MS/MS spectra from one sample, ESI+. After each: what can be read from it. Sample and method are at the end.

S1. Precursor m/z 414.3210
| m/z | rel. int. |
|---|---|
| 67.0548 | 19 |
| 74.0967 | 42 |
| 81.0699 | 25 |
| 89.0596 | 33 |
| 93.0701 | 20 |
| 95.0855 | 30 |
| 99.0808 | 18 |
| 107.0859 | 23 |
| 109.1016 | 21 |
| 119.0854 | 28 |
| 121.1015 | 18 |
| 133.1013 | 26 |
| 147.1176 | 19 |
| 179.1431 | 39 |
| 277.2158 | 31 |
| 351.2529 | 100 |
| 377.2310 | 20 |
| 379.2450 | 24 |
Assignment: The ion is C23H44NO5+. RT 250 s.
Fragment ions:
- m/z 67.0548 C5H7+
- m/z 81.0699 C6H9+
- m/z 93.0701 C7H9+
- m/z 95.0855 C7H11+
- m/z 99.0808 C6H11O+
- m/z 107.0859 C8H11+
- m/z 109.1016 C8H13+
- m/z 119.0854 C9H11+
- m/z 121.1015 C9H13+
- m/z 133.1013 C10H13+
- m/z 147.1176 C11H15+
- m/z 179.1431 C12H19O+
- m/z 351.2529 C21H35O4+

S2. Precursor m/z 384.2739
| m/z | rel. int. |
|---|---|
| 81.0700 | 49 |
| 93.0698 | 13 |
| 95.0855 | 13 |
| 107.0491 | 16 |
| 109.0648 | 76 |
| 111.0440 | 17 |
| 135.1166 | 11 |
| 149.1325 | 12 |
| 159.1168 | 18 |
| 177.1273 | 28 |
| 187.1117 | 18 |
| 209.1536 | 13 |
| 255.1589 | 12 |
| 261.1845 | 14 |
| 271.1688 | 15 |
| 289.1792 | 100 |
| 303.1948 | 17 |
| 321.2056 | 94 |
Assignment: C21H38NO5+; most likely C21H34O5 as [M+NH4]+. No structure assigned. RT 240 s.
Fragment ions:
- m/z 81.0700 C6H9+
- m/z 93.0698 C7H9+
- m/z 95.0855 C7H11+
- m/z 107.0491 C7H7O+
- m/z 109.0648 C7H9O+
- m/z 111.0440 C6H7O2+
- m/z 135.1166 C10H15+
- m/z 149.1325 C11H17+
- m/z 159.1168 C12H15+
- m/z 177.1273 C12H17O+
- m/z 187.1117 C13H15O+
- m/z 209.1536 C13H21O2+
- m/z 255.1589 C14H23O4+
- m/z 271.1688 C18H23O2+
- m/z 289.1792 C18H25O3+
- m/z 303.1948 C19H27O3+
- m/z 321.2056 C19H29O4+

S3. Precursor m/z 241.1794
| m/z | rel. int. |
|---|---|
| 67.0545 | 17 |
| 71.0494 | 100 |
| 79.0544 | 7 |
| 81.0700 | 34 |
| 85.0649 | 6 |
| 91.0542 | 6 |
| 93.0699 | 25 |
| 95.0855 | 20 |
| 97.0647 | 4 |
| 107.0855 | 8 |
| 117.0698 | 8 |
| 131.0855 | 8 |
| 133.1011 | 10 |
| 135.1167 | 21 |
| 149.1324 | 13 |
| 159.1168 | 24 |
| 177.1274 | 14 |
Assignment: C14H25O3+; most likely C14H24O3 as [M+H]+. No structure assigned. RT 241 s.
Ranked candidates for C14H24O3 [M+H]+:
- methyl 12-methoxydodeca-9,11-dienoate, COC=CC=CCCCCCCCC(=O)OC: 17%
- something else: 83%
Fragment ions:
- m/z 67.0545 C5H7+
- m/z 71.0494 C4H7O+
- m/z 79.0544 C6H7+
- m/z 81.0700 C6H9+
- m/z 85.0649 C5H9O+
- m/z 91.0542 C7H7+
- m/z 93.0699 C7H9+
- m/z 95.0855 C7H11+
- m/z 97.0647 C6H9O+
- m/z 107.0855 C8H11+
- m/z 117.0698 C9H9+
- m/z 131.0855 C10H11+
- m/z 135.1167 C10H15+
- m/z 149.1324 C11H17+
- m/z 159.1168 C12H15+
- m/z 177.1274 C12H17O+

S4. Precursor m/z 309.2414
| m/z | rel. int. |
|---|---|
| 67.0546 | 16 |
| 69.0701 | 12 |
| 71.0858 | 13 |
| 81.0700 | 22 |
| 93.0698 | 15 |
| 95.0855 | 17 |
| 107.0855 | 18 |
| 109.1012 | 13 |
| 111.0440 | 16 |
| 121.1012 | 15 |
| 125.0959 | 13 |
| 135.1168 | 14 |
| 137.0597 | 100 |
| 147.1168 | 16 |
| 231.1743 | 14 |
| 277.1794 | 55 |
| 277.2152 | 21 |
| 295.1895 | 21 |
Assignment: The ion is C19H33O3+. RT 247 s.
Fragment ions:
- m/z 67.0546 C5H7+
- m/z 69.0701 C5H9+
- m/z 71.0858 C5H11+
- m/z 81.0700 C6H9+
- m/z 93.0698 C7H9+
- m/z 95.0855 C7H11+
- m/z 107.0855 C8H11+
- m/z 109.1012 C8H13+
- m/z 111.0440 C6H7O2+
- m/z 121.1012 C9H13+
- m/z 125.0959 C8H13O+
- m/z 135.1168 C10H15+
- m/z 137.0597 C8H9O2+
- m/z 147.1168 C11H15+
- m/z 231.1743 C16H23O+
- m/z 277.2152 C18H29O2+

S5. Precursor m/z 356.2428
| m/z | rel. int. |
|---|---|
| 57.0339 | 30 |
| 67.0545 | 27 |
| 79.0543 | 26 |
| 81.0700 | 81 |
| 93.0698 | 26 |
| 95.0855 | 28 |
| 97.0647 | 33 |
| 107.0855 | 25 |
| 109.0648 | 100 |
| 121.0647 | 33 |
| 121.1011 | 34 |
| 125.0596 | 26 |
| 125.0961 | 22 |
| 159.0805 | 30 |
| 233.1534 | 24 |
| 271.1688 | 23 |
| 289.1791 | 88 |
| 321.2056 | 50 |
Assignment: C19H34NO5+; most likely C19H30O5 as [M+NH4]+. No structure assigned. RT 240 s.
Fragment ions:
- m/z 57.0339 C3H5O+
- m/z 67.0545 C5H7+
- m/z 79.0543 C6H7+
- m/z 81.0700 C6H9+
- m/z 93.0698 C7H9+
- m/z 95.0855 C7H11+
- m/z 97.0647 C6H9O+
- m/z 107.0855 C8H11+
- m/z 109.0648 C7H9O+
- m/z 121.0647 C8H9O+
- m/z 121.1011 C9H13+
- m/z 125.0596 C7H9O2+
- m/z 125.0961 C8H13O+
- m/z 159.0805 C11H11O+
- m/z 271.1688 C18H23O2+
- m/z 289.1791 C18H25O3+
- m/z 321.2056 C19H29O4+

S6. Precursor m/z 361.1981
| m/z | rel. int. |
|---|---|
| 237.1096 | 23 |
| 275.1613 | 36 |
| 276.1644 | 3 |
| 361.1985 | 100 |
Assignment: C19H30NaO5+; most likely C19H30O5 as [M+Na]+. No structure assigned. RT 240 s.
Fragment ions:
- m/z 237.1096 C11H18NaO4+
- m/z 275.1613 C15H24NaO3+
- m/z 361.1985 C19H30NaO5+ (precursor)

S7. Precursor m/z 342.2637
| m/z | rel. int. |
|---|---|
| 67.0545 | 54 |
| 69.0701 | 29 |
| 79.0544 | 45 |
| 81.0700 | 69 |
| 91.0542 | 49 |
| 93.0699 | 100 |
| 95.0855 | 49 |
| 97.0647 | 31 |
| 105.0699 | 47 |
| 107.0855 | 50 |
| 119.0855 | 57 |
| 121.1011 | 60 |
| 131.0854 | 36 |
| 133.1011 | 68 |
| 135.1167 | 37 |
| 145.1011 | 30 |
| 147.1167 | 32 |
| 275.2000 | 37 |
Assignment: C19H36NO4+; most likely C19H32O4 as [M+NH4]+. No structure assigned. RT 258 s.
Fragment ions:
- m/z 67.0545 C5H7+
- m/z 69.0701 C5H9+
- m/z 79.0544 C6H7+
- m/z 81.0700 C6H9+
- m/z 91.0542 C7H7+
- m/z 93.0699 C7H9+
- m/z 95.0855 C7H11+
- m/z 97.0647 C6H9O+
- m/z 105.0699 C8H9+
- m/z 107.0855 C8H11+
- m/z 119.0855 C9H11+
- m/z 121.1011 C9H13+
- m/z 131.0854 C10H11+
- m/z 133.1011 C10H13+
- m/z 135.1167 C10H15+
- m/z 145.1011 C11H13+
- m/z 147.1167 C11H15+
- m/z 275.2000 C18H27O2+

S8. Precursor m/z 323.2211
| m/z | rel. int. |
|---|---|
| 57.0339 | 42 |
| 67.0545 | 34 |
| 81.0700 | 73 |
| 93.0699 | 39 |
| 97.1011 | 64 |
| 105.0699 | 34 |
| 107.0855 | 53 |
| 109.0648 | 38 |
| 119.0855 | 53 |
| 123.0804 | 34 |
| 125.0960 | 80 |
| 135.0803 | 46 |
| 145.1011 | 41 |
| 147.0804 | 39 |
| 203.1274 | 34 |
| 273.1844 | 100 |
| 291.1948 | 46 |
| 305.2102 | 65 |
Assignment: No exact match. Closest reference: FA 18:3;O2 ([M+H-H2O]+ 293.2111), shifted by +30.0106 (+CH2O). That gives C19H31O4+. The link is tentative. RT 238 s.
Fragment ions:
- m/z 57.0339 C3H5O+
- m/z 67.0545 C5H7+
- m/z 81.0700 C6H9+
- m/z 93.0699 C7H9+
- m/z 97.1011 C7H13+
- m/z 105.0699 C8H9+
- m/z 107.0855 C8H11+
- m/z 109.0648 C7H9O+
- m/z 119.0855 C9H11+
- m/z 123.0804 C8H11O+
- m/z 125.0960 C8H13O+
- m/z 135.0803 C9H11O+
- m/z 145.1011 C11H13+
- m/z 147.0804 C10H11O+
- m/z 305.2102 C19H29O3+

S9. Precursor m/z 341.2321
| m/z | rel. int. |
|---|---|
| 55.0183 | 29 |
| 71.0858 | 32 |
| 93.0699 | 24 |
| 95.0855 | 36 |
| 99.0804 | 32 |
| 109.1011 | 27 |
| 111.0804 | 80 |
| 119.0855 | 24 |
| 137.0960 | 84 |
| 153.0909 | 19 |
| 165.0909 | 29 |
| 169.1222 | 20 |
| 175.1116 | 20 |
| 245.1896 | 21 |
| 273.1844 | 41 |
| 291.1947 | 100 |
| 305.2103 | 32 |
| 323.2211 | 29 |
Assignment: The ion is C19H33O5+. RT 250 s.
Fragment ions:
- m/z 55.0183 C3H3O+
- m/z 71.0858 C5H11+
- m/z 93.0699 C7H9+
- m/z 95.0855 C7H11+
- m/z 99.0804 C6H11O+
- m/z 109.1011 C8H13+
- m/z 111.0804 C7H11O+
- m/z 119.0855 C9H11+
- m/z 137.0960 C9H13O+
- m/z 153.0909 C9H13O2+
- m/z 165.0909 C10H13O2+
- m/z 169.1222 C10H17O2+
- m/z 175.1116 C12H15O+
- m/z 245.1896 C17H25O+
- m/z 273.1844 C18H25O2+
- m/z 291.1947 C18H27O3+
- m/z 305.2103 C19H29O3+
- m/z 323.2211 C19H31O4+

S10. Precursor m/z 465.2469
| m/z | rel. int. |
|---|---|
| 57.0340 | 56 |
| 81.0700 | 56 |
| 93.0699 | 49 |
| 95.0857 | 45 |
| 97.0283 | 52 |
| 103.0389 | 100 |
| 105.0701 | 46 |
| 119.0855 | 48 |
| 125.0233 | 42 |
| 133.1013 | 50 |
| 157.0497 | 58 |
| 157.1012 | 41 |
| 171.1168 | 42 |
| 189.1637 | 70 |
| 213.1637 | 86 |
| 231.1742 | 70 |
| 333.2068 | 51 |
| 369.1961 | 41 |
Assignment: The ion is C25H37O8+. RT 246 s.
Fragment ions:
- m/z 57.0340 C3H5O+
- m/z 81.0700 C6H9+
- m/z 93.0699 C7H9+
- m/z 95.0857 C7H11+
- m/z 97.0283 C5H5O2+
- m/z 103.0389 C4H7O3+
- m/z 105.0701 C8H9+
- m/z 119.0855 C9H11+
- m/z 125.0233 C6H5O3+
- m/z 133.1013 C10H13+
- m/z 157.0497 C7H9O4+
- m/z 157.1012 C12H13+
- m/z 171.1168 C13H15+
- m/z 189.1637 C14H21+
- m/z 213.1637 C16H21+
- m/z 231.1742 C16H23O+
- m/z 333.2068 C20H29O4+

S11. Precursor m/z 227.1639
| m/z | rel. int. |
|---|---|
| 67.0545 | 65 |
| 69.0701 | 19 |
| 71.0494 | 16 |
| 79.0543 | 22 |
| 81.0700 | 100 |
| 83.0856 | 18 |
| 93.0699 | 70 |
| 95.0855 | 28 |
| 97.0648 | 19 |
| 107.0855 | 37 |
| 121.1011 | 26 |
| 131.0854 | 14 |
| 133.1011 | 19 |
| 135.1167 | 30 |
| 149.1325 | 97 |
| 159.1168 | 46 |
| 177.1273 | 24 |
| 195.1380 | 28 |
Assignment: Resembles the [M+H-H2O]+ spectrum of Dodecanedioic acid (O=C(O)CCCCCCCCCCC(=O)O, m/z 213.1485); the precursor differs by +CH2. That gives C13H23O3+. Likely change: one more CH2 (methylated form or homolog). The link is tentative. RT 242 s.
Fragment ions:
- m/z 67.0545 C5H7+
- m/z 69.0701 C5H9+
- m/z 71.0494 C4H7O+
- m/z 79.0543 C6H7+
- m/z 81.0700 C6H9+
- m/z 83.0856 C6H11+
- m/z 93.0699 C7H9+
- m/z 95.0855 C7H11+
- m/z 97.0648 C6H9O+
- m/z 107.0855 C8H11+
- m/z 121.1011 C9H13+
- m/z 131.0854 C10H11+
- m/z 133.1011 C10H13+
- m/z 135.1167 C10H15+
- m/z 149.1325 C11H17+
- m/z 159.1168 C12H15+

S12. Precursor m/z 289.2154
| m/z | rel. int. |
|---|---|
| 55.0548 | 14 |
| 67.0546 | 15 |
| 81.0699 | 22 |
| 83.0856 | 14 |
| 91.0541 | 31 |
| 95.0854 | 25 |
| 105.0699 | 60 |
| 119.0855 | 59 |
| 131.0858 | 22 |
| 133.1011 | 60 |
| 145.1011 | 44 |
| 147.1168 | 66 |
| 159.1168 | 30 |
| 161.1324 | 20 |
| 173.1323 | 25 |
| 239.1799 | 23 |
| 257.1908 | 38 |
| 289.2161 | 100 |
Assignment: The ion is C19H29O2+. RT 244 s.
Fragment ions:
- m/z 55.0548 C4H7+
- m/z 67.0546 C5H7+
- m/z 81.0699 C6H9+
- m/z 83.0856 C6H11+
- m/z 91.0541 C7H7+
- m/z 95.0854 C7H11+
- m/z 105.0699 C8H9+
- m/z 119.0855 C9H11+
- m/z 131.0858 C10H11+
- m/z 133.1011 C10H13+
- m/z 145.1011 C11H13+
- m/z 147.1168 C11H15+
- m/z 159.1168 C12H15+
- m/z 161.1324 C12H17+
- m/z 173.1323 C13H17+
- m/z 239.1799 C18H23+
- m/z 257.1908 C18H25O+
- m/z 289.2161 C19H29O2+ (precursor)

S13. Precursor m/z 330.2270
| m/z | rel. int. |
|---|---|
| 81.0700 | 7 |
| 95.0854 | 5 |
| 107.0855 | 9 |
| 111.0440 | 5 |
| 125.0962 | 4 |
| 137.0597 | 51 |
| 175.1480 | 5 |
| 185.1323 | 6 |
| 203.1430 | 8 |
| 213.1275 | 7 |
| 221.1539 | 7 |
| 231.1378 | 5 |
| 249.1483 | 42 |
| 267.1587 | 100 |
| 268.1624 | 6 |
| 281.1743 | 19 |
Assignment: C17H32NO5+; most likely C17H28O5 as [M+NH4]+. No structure assigned. RT 254 s.
Ranked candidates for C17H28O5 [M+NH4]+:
- methyl 9-(2-methoxy-3,4-dimethyl-5-oxofuran-2-yl)nonanoate, COC(=O)CCCCCCCCC1(OC)OC(=O)C(C)=C1C: 30%
- dimethyl 2-(2-oxocyclododecyl)propanedioate, COC(=O)C(C(=O)OC)C1CCCCCCCCCCC1=O: 8%
- something else: 62%
Fragment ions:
- m/z 81.0700 C6H9+
- m/z 95.0854 C7H11+
- m/z 107.0855 C8H11+
- m/z 111.0440 C6H7O2+
- m/z 125.0962 C8H13O+
- m/z 137.0597 C8H9O2+
- m/z 175.1480 C13H19+
- m/z 185.1323 C14H17+
- m/z 203.1430 C14H19O+
- m/z 213.1275 C15H17O+
- m/z 221.1539 C14H21O2+
- m/z 231.1378 C15H19O2+
- m/z 249.1483 C15H21O3+
- m/z 267.1587 C15H23O4+
- m/z 281.1743 C16H25O4+

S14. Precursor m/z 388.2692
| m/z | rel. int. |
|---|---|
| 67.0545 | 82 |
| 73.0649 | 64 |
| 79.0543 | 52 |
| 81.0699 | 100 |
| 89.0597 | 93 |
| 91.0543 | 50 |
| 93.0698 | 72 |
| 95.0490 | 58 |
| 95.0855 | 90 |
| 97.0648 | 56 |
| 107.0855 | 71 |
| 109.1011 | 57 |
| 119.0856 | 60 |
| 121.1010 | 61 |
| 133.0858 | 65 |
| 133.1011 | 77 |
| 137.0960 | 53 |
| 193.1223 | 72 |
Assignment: C20H38NO6+; most likely C20H34O6 as [M+NH4]+. No structure assigned. RT 248 s.
Fragment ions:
- m/z 67.0545 C5H7+
- m/z 73.0649 C4H9O+
- m/z 79.0543 C6H7+
- m/z 81.0699 C6H9+
- m/z 89.0597 C4H9O2+
- m/z 91.0543 C7H7+
- m/z 93.0698 C7H9+
- m/z 95.0490 C6H7O+
- m/z 95.0855 C7H11+
- m/z 97.0648 C6H9O+
- m/z 107.0855 C8H11+
- m/z 109.1011 C8H13+
- m/z 119.0856 C9H11+
- m/z 121.1010 C9H13+
- m/z 133.0858 C6H13O3+
- m/z 133.1011 C10H13+
- m/z 137.0960 C9H13O+
- m/z 193.1223 C12H17O2+

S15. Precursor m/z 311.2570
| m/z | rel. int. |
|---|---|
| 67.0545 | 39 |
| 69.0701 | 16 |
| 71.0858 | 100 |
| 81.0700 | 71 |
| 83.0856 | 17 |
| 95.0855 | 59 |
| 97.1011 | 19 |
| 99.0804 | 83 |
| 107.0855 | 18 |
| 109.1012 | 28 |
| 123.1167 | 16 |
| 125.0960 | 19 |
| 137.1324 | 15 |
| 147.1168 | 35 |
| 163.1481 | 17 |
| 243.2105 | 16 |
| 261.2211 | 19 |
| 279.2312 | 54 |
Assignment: The ion is C19H35O3+. Class: Fatty Acyls. RT 233 s.
Fragment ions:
- m/z 67.0545 C5H7+
- m/z 69.0701 C5H9+
- m/z 71.0858 C5H11+
- m/z 81.0700 C6H9+
- m/z 83.0856 C6H11+
- m/z 95.0855 C7H11+
- m/z 97.1011 C7H13+
- m/z 99.0804 C6H11O+
- m/z 107.0855 C8H11+
- m/z 109.1012 C8H13+
- m/z 123.1167 C9H15+
- m/z 125.0960 C8H13O+
- m/z 137.1324 C10H17+
- m/z 147.1168 C11H15+
- m/z 163.1481 C12H19+
- m/z 243.2105 C18H27+
- m/z 261.2211 C18H29O+
- m/z 279.2312 C18H31O2+

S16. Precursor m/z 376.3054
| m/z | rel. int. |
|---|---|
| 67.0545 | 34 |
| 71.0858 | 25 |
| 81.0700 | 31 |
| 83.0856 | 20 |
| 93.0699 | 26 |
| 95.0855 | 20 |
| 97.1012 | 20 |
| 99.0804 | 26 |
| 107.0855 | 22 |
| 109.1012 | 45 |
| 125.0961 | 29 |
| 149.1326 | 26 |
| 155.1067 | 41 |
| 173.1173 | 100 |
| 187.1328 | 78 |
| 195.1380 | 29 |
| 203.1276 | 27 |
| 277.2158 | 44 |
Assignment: C20H42NO5+; most likely C20H38O5 as [M+NH4]+. No structure assigned. Class: Fatty Acyls. RT 248 s.
Fragment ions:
- m/z 67.0545 C5H7+
- m/z 71.0858 C5H11+
- m/z 81.0700 C6H9+
- m/z 83.0856 C6H11+
- m/z 93.0699 C7H9+
- m/z 95.0855 C7H11+
- m/z 97.1012 C7H13+
- m/z 99.0804 C6H11O+
- m/z 107.0855 C8H11+
- m/z 109.1012 C8H13+
- m/z 125.0961 C8H13O+
- m/z 149.1326 C11H17+
- m/z 155.1067 C9H15O2+
- m/z 173.1173 C9H17O3+
- m/z 187.1328 C10H19O3+
- m/z 195.1380 C12H19O2+
- m/z 203.1276 C10H19O4+
- m/z 277.2158 C18H29O2+

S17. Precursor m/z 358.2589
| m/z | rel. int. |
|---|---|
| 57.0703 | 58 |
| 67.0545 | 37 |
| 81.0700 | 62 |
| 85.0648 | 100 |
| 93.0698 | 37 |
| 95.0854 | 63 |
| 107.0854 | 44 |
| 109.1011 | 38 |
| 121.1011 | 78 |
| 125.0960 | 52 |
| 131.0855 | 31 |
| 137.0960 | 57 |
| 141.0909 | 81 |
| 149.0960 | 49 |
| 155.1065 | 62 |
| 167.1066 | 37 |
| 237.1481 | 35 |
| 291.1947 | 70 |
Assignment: C19H36NO5+; most likely C19H32O5 as [M+NH4]+. No structure assigned. RT 236 s.
Fragment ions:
- m/z 57.0703 C4H9+
- m/z 67.0545 C5H7+
- m/z 81.0700 C6H9+
- m/z 85.0648 C5H9O+
- m/z 93.0698 C7H9+
- m/z 95.0854 C7H11+
- m/z 107.0854 C8H11+
- m/z 109.1011 C8H13+
- m/z 121.1011 C9H13+
- m/z 125.0960 C8H13O+
- m/z 131.0855 C10H11+
- m/z 137.0960 C9H13O+
- m/z 141.0909 C8H13O2+
- m/z 149.0960 C10H13O+
- m/z 155.1065 C9H15O2+
- m/z 167.1066 C10H15O2+
- m/z 291.1947 C18H27O3+

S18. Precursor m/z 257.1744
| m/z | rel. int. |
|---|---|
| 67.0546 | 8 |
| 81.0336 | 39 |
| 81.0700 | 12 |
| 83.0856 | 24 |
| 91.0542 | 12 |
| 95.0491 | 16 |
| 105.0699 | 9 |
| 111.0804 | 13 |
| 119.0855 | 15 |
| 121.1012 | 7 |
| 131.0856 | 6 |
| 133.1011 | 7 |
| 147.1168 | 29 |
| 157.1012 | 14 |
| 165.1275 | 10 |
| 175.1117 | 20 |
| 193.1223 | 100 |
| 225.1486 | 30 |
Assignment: C14H25O4+; most likely C14H24O4 as [M+H]+. No structure assigned. RT 259 s.
Fragment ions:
- m/z 67.0546 C5H7+
- m/z 81.0336 C5H5O+
- m/z 81.0700 C6H9+
- m/z 83.0856 C6H11+
- m/z 91.0542 C7H7+
- m/z 95.0491 C6H7O+
- m/z 105.0699 C8H9+
- m/z 111.0804 C7H11O+
- m/z 119.0855 C9H11+
- m/z 121.1012 C9H13+
- m/z 131.0856 C10H11+
- m/z 133.1011 C10H13+
- m/z 147.1168 C11H15+
- m/z 157.1012 C12H13+
- m/z 165.1275 C11H17O+
- m/z 175.1117 C12H15O+
- m/z 193.1223 C12H17O2+
- m/z 225.1486 C13H21O3+

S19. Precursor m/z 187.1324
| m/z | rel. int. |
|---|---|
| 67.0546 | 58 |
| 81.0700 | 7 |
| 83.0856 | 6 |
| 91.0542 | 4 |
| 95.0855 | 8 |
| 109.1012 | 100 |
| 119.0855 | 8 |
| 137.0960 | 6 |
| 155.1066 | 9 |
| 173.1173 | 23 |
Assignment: C10H19O3+; most likely C10H18O3 as [M+H]+. No structure assigned. RT 242 s.
Ranked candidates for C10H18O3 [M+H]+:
- Methyl 9-oxononanoate, COC(=O)CCCCCCCC=O: 33%
- something else: 67%
Fragment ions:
- m/z 67.0546 C5H7+
- m/z 81.0700 C6H9+
- m/z 83.0856 C6H11+
- m/z 91.0542 C7H7+
- m/z 95.0855 C7H11+
- m/z 109.1012 C8H13+
- m/z 119.0855 C9H11+
- m/z 137.0960 C9H13O+
- m/z 155.1066 C9H15O2+
- m/z 173.1173 C9H17O3+

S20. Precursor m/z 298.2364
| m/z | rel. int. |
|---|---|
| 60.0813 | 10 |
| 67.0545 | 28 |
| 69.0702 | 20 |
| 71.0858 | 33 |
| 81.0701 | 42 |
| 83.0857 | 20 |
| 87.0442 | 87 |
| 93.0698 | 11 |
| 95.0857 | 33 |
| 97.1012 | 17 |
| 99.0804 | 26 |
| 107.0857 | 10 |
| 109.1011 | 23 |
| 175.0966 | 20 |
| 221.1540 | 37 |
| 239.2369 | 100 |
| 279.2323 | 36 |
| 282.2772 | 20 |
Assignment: The ion is C17H32NO3+. RT 251 s.
Fragment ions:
- m/z 67.0545 C5H7+
- m/z 69.0702 C5H9+
- m/z 71.0858 C5H11+
- m/z 81.0701 C6H9+
- m/z 83.0857 C6H11+
- m/z 87.0442 C4H7O2+
- m/z 93.0698 C7H9+
- m/z 95.0857 C7H11+
- m/z 97.1012 C7H13+
- m/z 99.0804 C6H11O+
- m/z 107.0857 C8H11+
- m/z 109.1011 C8H13+
- m/z 221.1540 C14H21O2+
- m/z 239.2369 C16H31O+

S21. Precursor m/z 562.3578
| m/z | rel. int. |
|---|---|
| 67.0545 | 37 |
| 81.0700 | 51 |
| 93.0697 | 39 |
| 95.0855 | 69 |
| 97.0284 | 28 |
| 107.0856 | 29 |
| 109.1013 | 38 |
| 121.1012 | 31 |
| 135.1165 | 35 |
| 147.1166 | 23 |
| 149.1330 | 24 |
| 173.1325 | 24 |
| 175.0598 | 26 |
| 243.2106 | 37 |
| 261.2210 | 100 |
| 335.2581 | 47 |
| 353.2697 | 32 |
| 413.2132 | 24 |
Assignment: C28H52NO10+; most likely C28H48O10 as [M+NH4]+. No structure assigned. RT 252 s.
Fragment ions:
- m/z 67.0545 C5H7+
- m/z 81.0700 C6H9+
- m/z 93.0697 C7H9+
- m/z 95.0855 C7H11+
- m/z 97.0284 C5H5O2+
- m/z 107.0856 C8H11+
- m/z 109.1013 C8H13+
- m/z 121.1012 C9H13+
- m/z 135.1165 C10H15+
- m/z 147.1166 C11H15+
- m/z 149.1330 C11H17+
- m/z 173.1325 C13H17+
- m/z 175.0598 C7H11O5+
- m/z 243.2106 C18H27+
- m/z 261.2210 C18H29O+
- m/z 335.2581 C21H35O3+
- m/z 353.2697 C21H37O4+

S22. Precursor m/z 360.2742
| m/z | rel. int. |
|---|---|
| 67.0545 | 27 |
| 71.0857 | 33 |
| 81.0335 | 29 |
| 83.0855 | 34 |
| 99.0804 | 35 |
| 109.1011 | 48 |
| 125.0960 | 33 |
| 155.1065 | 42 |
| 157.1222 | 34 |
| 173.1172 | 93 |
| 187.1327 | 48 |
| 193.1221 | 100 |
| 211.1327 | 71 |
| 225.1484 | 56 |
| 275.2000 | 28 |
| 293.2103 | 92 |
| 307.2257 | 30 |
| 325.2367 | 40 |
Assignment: C19H38NO5+; most likely C19H34O5 as [M+NH4]+. No structure assigned. Class: Fatty Acyls. RT 231 s.
Fragment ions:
- m/z 67.0545 C5H7+
- m/z 71.0857 C5H11+
- m/z 81.0335 C5H5O+
- m/z 83.0855 C6H11+
- m/z 99.0804 C6H11O+
- m/z 109.1011 C8H13+
- m/z 125.0960 C8H13O+
- m/z 155.1065 C9H15O2+
- m/z 157.1222 C9H17O2+
- m/z 173.1172 C9H17O3+
- m/z 187.1327 C10H19O3+
- m/z 193.1221 C12H17O2+
- m/z 275.2000 C18H27O2+
- m/z 293.2103 C18H29O3+
- m/z 307.2257 C19H31O3+
- m/z 325.2367 C19H33O4+

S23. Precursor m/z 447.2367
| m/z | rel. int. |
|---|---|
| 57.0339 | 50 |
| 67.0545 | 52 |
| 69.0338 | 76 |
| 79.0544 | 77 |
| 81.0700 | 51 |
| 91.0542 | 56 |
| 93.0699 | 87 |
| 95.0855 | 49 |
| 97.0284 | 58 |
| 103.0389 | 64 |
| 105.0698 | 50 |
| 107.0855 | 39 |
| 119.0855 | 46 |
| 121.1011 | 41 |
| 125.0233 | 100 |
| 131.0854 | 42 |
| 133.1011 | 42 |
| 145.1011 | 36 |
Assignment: The ion is C25H35O7+. RT 244 s.
Fragment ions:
- m/z 57.0339 C3H5O+
- m/z 67.0545 C5H7+
- m/z 69.0338 C4H5O+
- m/z 79.0544 C6H7+
- m/z 81.0700 C6H9+
- m/z 91.0542 C7H7+
- m/z 93.0699 C7H9+
- m/z 95.0855 C7H11+
- m/z 97.0284 C5H5O2+
- m/z 103.0389 C4H7O3+
- m/z 105.0698 C8H9+
- m/z 107.0855 C8H11+
- m/z 119.0855 C9H11+
- m/z 121.1011 C9H13+
- m/z 125.0233 C6H5O3+
- m/z 131.0854 C10H11+
- m/z 133.1011 C10H13+
- m/z 145.1011 C11H13+

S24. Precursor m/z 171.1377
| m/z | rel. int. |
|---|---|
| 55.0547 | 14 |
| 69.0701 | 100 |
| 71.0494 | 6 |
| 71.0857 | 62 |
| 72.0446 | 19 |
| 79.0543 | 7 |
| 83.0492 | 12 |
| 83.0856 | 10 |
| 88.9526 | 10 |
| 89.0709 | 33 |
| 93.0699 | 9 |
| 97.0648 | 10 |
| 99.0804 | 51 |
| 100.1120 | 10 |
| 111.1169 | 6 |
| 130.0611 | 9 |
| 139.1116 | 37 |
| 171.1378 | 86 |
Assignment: The ion is C10H19O2+. RT 260 s.
Fragment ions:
- m/z 55.0547 C4H7+
- m/z 69.0701 C5H9+
- m/z 71.0494 C4H7O+
- m/z 71.0857 C5H11+
- m/z 79.0543 C6H7+
- m/z 83.0492 C5H7O+
- m/z 83.0856 C6H11+
- m/z 93.0699 C7H9+
- m/z 97.0648 C6H9O+
- m/z 99.0804 C6H11O+
- m/z 111.1169 C8H15+
- m/z 139.1116 C9H15O+
- m/z 171.1378 C10H19O2+ (precursor)

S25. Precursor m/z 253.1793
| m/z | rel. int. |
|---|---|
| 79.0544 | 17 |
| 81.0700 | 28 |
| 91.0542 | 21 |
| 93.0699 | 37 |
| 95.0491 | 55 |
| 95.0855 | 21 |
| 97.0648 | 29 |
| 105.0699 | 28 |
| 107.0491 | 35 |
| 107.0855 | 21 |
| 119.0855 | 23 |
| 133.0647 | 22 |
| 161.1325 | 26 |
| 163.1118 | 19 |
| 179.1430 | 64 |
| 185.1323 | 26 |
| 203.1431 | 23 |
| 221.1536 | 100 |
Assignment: C15H25O3+; most likely C15H24O3 as [M+H]+. No structure assigned. RT 250 s.
Fragment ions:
- m/z 79.0544 C6H7+
- m/z 81.0700 C6H9+
- m/z 91.0542 C7H7+
- m/z 93.0699 C7H9+
- m/z 95.0491 C6H7O+
- m/z 95.0855 C7H11+
- m/z 97.0648 C6H9O+
- m/z 105.0699 C8H9+
- m/z 107.0491 C7H7O+
- m/z 107.0855 C8H11+
- m/z 119.0855 C9H11+
- m/z 133.0647 C9H9O+
- m/z 161.1325 C12H17+
- m/z 163.1118 C11H15O+
- m/z 179.1430 C12H19O+
- m/z 185.1323 C14H17+
- m/z 203.1431 C14H19O+
- m/z 221.1536 C14H21O2+

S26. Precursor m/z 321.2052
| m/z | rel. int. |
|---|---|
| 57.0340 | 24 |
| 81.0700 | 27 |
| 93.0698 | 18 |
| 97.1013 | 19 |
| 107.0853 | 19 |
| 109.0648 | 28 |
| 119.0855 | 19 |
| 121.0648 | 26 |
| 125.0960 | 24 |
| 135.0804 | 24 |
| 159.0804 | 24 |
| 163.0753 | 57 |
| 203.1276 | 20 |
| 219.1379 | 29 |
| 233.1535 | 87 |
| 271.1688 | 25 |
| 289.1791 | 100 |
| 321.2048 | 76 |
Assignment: The ion is C19H29O4+. RT 242 s.
Fragment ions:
- m/z 57.0340 C3H5O+
- m/z 81.0700 C6H9+
- m/z 93.0698 C7H9+
- m/z 97.1013 C7H13+
- m/z 107.0853 C8H11+
- m/z 109.0648 C7H9O+
- m/z 119.0855 C9H11+
- m/z 121.0648 C8H9O+
- m/z 125.0960 C8H13O+
- m/z 135.0804 C9H11O+
- m/z 159.0804 C11H11O+
- m/z 163.0753 C10H11O2+
- m/z 203.1276 C10H19O4+
- m/z 219.1379 C14H19O2+
- m/z 233.1535 C15H21O2+
- m/z 271.1688 C18H23O2+
- m/z 289.1791 C18H25O3+
- m/z 321.2048 C19H29O4+ (precursor)

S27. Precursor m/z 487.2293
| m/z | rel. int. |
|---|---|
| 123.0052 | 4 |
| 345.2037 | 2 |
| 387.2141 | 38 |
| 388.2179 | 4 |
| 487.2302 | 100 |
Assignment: C25H36NaO8+; most likely C25H36O8 as [M+Na]+. No structure assigned. RT 244 s.
Fragment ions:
- m/z 123.0052 C4H4NaO3+
- m/z 487.2302 C25H36NaO8+ (precursor)

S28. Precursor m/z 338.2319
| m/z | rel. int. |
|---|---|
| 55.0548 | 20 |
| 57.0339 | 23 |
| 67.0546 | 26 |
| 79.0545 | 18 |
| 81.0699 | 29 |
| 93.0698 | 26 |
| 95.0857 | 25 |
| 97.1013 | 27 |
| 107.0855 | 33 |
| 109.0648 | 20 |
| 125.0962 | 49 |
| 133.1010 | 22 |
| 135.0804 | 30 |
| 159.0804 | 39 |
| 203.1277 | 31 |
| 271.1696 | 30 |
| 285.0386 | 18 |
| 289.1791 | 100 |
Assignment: C19H32NO4+; most likely C19H28O4 as [M+NH4]+. No structure assigned. RT 253 s.
Fragment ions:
- m/z 55.0548 C4H7+
- m/z 57.0339 C3H5O+
- m/z 67.0546 C5H7+
- m/z 79.0545 C6H7+
- m/z 81.0699 C6H9+
- m/z 93.0698 C7H9+
- m/z 95.0857 C7H11+
- m/z 97.1013 C7H13+
- m/z 107.0855 C8H11+
- m/z 109.0648 C7H9O+
- m/z 125.0962 C8H13O+
- m/z 133.1010 C10H13+
- m/z 135.0804 C9H11O+
- m/z 159.0804 C11H11O+
- m/z 203.1277 C10H19O4+
- m/z 271.1696 C18H23O2+
- m/z 289.1791 C18H25O3+

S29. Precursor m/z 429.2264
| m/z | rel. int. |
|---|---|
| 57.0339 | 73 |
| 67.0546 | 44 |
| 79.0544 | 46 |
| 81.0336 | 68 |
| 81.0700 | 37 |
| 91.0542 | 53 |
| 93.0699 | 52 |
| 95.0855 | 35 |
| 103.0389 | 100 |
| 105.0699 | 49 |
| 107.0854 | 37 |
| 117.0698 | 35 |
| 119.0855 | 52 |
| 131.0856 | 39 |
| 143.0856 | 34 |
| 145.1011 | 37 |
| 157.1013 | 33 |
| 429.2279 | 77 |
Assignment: The ion is C25H33O6+. RT 245 s.
Fragment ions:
- m/z 57.0339 C3H5O+
- m/z 67.0546 C5H7+
- m/z 79.0544 C6H7+
- m/z 81.0336 C5H5O+
- m/z 81.0700 C6H9+
- m/z 91.0542 C7H7+
- m/z 93.0699 C7H9+
- m/z 95.0855 C7H11+
- m/z 103.0389 C4H7O3+
- m/z 105.0699 C8H9+
- m/z 107.0854 C8H11+
- m/z 117.0698 C9H9+
- m/z 119.0855 C9H11+
- m/z 131.0856 C10H11+
- m/z 143.0856 C11H11+
- m/z 145.1011 C11H13+
- m/z 157.1013 C12H13+
- m/z 429.2279 C25H33O6+ (precursor)

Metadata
Source given for the study: environmental samples
Mass spectrometer: Q Exactive
Preparation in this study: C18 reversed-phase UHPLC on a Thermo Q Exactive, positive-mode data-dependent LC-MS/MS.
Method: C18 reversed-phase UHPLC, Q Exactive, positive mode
Study: EMP 500 Metabolomics
